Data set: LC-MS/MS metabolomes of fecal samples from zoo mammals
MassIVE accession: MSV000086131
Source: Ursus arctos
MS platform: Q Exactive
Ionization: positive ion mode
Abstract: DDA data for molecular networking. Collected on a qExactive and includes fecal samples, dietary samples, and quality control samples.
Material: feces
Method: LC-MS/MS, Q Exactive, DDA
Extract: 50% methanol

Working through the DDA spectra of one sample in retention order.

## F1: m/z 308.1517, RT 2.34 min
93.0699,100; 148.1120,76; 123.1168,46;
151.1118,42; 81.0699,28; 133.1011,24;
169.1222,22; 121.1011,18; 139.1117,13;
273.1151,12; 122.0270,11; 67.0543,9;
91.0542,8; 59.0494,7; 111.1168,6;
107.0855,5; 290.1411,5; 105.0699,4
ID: Formula C13H25NO5S ([M+H]+), rings plus double bonds: 2. No structure assigned.
Assigned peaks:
  290.1411: C13H24NO4S+ (loss of H2O)
  273.1151: C13H21O4S+ (loss of H2O + NH3)
  169.1222: C10H17O2+ (loss of C3H9NO3S)
  151.1118: C10H15O+ (loss of C3H11NO4S)
  148.1120: C10H14N+ (loss of C3H12O5S)
  139.1117: C9H15O+ (loss of C4H11NO4S)
  133.1011: C10H13+ (loss of C3H13NO5S)
  123.1168: C9H15+ (loss of C4H11NO5S)
  122.0270: C3H8NO2S+ (loss of C10H18O3)
  121.1011: C9H13+ (loss of C4H13NO5S)
  111.1168: C8H15+ (loss of C5H11NO5S)
  107.0855: C8H11+
  105.0699: C8H9+
  93.0699: C7H9+
  91.0542: C7H7+
  81.0699: C6H9+
  67.0543: C5H7+
  59.0494: C3H7O+

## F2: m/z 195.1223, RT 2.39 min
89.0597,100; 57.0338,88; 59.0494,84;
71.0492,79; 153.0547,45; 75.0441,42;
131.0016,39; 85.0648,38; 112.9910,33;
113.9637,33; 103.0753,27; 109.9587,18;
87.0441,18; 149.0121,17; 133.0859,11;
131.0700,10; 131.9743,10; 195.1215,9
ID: Likely formula C8H18O5 ([M+H]+, ion C8H19O5+).
Assigned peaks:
  195.1215: precursor
  133.0859: C6H13O3+ (loss of C2H6O2)
  131.0700: C6H11O3+ (loss of C2H8O2)
  103.0753: C5H11O2+ (loss of C3H8O3)
  89.0597: C4H9O2+ (loss of C4H10O3)
  87.0441: C4H7O2+ (loss of C4H12O3)
  85.0648: C5H9O+ (loss of C3H10O4)
  75.0441: C3H7O2+ (loss of C5H12O3)
  71.0492: C4H7O+ (loss of C4H12O4)
  59.0494: C3H7O+ (loss of C5H12O4)
  57.0338: C3H5O+ (loss of C5H14O4)
Structure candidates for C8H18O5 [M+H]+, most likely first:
  3-(2,3-dimethoxypropoxy)propane-1,2-diol, COCC(COCC(O)CO)OC (14%)
  3-(3-hydroxy-2-methoxypropoxy)-2-methoxypropan-1-ol, COC(CO)COCC(CO)OC (5%)
  1-(2-hydroxy-3-methoxypropoxy)-3-methoxypropan-2-ol, COCC(O)COCC(O)COC (4%)
  2-(1-hydroxy-3-methoxypropan-2-yl)oxy-3-methoxypropan-1-ol, COCC(CO)OC(CO)COC (3%)
  3-(1,3-dimethoxypropan-2-yloxy)propane-1,2-diol, COCC(COC)OCC(O)CO (3%)
  not listed (71%)

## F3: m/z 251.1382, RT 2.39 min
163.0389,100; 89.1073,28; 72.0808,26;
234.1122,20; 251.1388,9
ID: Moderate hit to Caffeoyl putrescin, NCCCCNC(=O)C=Cc1ccc(O)c(O)c1; C13H18N2O3 as [M+H]+. The formula is firmer than the structure. Compound class: Phenylpropanoids and polyketides > Cinnamic acids and derivatives.
Assigned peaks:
  251.1388: precursor
  234.1122: C13H16NO3+ (loss of NH3)
  163.0389: C9H7O3+ (loss of C4H12N2)
  89.1073: C4H13N2+ (loss of C9H6O3)
  72.0808: C4H10N+ (loss of C9H9NO3)

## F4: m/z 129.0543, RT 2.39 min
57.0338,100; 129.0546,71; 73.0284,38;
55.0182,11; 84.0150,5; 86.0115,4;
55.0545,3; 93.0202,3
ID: The ion is C6H9O3+.
Assigned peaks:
  129.0546: precursor
  73.0284: C3H5O2+ (loss of C3H4O)
  57.0338: C3H5O+ (loss of C3H4O2)
  55.0182: C3H3O+ (loss of C3H6O2)

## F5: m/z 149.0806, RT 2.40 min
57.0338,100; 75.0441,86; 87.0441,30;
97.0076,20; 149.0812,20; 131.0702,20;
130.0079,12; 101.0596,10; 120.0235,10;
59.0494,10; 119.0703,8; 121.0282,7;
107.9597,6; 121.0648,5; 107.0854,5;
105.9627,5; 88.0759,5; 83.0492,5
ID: The ion is C6H13O4+.
Assigned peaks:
  149.0812: precursor
  131.0702: C6H11O3+ (loss of H2O)
  119.0703: C5H11O3+ (loss of CH2O)
  101.0596: C5H9O2+ (loss of CH4O2)
  87.0441: C4H7O2+ (loss of C2H6O2)
  83.0492: C5H7O+ (loss of CH6O3)
  75.0441: C3H7O2+ (loss of C3H6O2)
  59.0494: C3H7O+ (loss of C3H6O3)
  57.0338: C3H5O+ (loss of C3H8O3)

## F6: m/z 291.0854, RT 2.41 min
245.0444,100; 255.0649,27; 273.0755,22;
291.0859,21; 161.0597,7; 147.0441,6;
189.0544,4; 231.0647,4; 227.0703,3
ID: Likely formula C15H14O6 ([M+H]+, ion C15H15O6+).
Assigned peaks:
  291.0859: precursor
  273.0755: C15H13O5+ (loss of H2O)
  255.0649: C15H11O4+ (loss of 2 H2O)
  245.0444: C13H9O5+ (loss of C2H6O)
  189.0544: C11H9O3+ (loss of C4H6O3)
  161.0597: C10H9O2+ (loss of C5H6O4)
  147.0441: C9H7O2+ (loss of C6H8O4)

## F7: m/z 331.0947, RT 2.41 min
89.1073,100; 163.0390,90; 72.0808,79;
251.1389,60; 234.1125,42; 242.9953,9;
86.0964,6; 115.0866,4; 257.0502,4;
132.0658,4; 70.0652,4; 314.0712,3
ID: Likely formula C13H18N2O6S ([M+H]+, ion C13H19N2O6S+). Class: Organic sulfuric acids and derivatives.
Assigned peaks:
  251.1389: C13H19N2O3+ (loss of SO3)
  242.9953: C9H7O6S+ (loss of C4H12N2)
  234.1125: C13H16NO3+ (loss of H3NO3S)
  163.0390: C9H7O3+ (loss of C4H12N2O3S)
  115.0866: C5H11N2O+
  89.1073: C4H13N2+
  86.0964: C5H12N+
  72.0808: C4H10N+
Structure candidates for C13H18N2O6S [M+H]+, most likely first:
  NCCCCN=C(O)C=Cc1ccc(O)c(OS(=O)(=O)O)c1 (27%)
  not listed (73%)

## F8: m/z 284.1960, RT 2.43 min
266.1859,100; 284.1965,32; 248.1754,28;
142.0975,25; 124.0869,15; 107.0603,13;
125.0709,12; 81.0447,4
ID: Likely formula C14H25N3O3 ([M+H]+, ion C14H26N3O3+).
Assigned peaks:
  284.1965: precursor
  266.1859: C14H24N3O2+ (loss of H2O)
  248.1754: C14H22N3O+ (loss of 2 H2O)
  142.0975: C6H12N3O+ (loss of C8H14O2)
  125.0709: C6H9N2O+ (loss of C8H17NO2)
  124.0869: C6H10N3+ (loss of C8H16O3)
  107.0603: C6H7N2+ (loss of C8H19NO3)
Structure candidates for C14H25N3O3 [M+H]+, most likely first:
  CCCCCC(O)CC(=O)NC(CO)Cc1cnc[nH]1 (in silico) (7%)
  CCC(O)CCCCC(=O)NC(CO)Cc1cnc[nH]1 (in silico) (3%)
  O=C(CCCCCCCO)NC(CO)Cc1cnc[nH]1 (in silico) (3%)
  not listed (87%)

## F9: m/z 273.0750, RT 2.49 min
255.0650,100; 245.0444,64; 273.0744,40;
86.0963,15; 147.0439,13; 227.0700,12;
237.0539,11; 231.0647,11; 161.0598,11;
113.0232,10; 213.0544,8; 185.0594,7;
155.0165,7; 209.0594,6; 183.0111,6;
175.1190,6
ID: Formula only (level 4): ion C15H13O5+; adduct uncertain.
Assigned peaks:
  273.0744: precursor
  255.0650: C15H11O4+ (loss of H2O)
  245.0444: C13H9O5+ (loss of C2H4)
  237.0539: C15H9O3+ (loss of 2 H2O)
  231.0647: C13H11O4+ (loss of C2H2O)
  227.0700: C14H11O3+ (loss of CH2O2)
  213.0544: C13H9O3+ (loss of C2H4O2)
  209.0594: C14H9O2+ (loss of CH2O2 + H2O)
  185.0594: C12H9O2+ (loss of C3H4O3)
  161.0598: C10H9O2+ (loss of C5H4O3)
  147.0439: C9H7O2+ (loss of C6H6O3)
  113.0232: C5H5O3+ (loss of C10H8O2)

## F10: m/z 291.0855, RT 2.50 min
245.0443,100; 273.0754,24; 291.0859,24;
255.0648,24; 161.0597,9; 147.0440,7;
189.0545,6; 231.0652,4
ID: Likely formula C15H14O6 ([M+H]+, ion C15H15O6+).
Assigned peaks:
  291.0859: precursor
  273.0754: C15H13O5+ (loss of H2O)
  255.0648: C15H11O4+ (loss of 2 H2O)
  245.0443: C13H9O5+ (loss of C2H6O)
  231.0652: C13H11O4+ (loss of C2H4O2)
  189.0545: C11H9O3+ (loss of C4H6O3)
  161.0597: C10H9O2+ (loss of C5H6O4)
  147.0440: C9H7O2+ (loss of C6H8O4)

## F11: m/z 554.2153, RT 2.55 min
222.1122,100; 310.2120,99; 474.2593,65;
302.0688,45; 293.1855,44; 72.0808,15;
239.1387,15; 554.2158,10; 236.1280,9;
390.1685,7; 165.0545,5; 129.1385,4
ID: Likely formula C25H35N3O9S ([M+H]+, ion C25H36N3O9S+).
Assigned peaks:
  554.2158: precursor
  474.2593: C25H36N3O6+ (loss of SO3)
  390.1685: C16H28N3O6S+ (loss of C9H8O3)
  310.2120: C16H28N3O3+
  302.0688: C12H16NO6S+
  293.1855: C16H25N2O3+
  239.1387: C12H19N2O3+
  236.1280: C13H18NO3+
  222.1122: C12H16NO3+
  165.0545: C9H9O3+
  72.0808: C4H10N+

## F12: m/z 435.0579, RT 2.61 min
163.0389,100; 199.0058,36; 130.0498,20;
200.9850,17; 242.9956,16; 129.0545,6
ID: Likely formula C16H18O12S ([M+H]+, ion C16H19O12S+). Class: Organooxygen compounds.
Assigned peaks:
  242.9956: C9H7O6S+ (loss of C7H12O6)
  200.9850: C7H5O5S+
  199.0058: C8H7O4S+
  163.0389: C9H7O3+
  129.0545: C6H9O3+
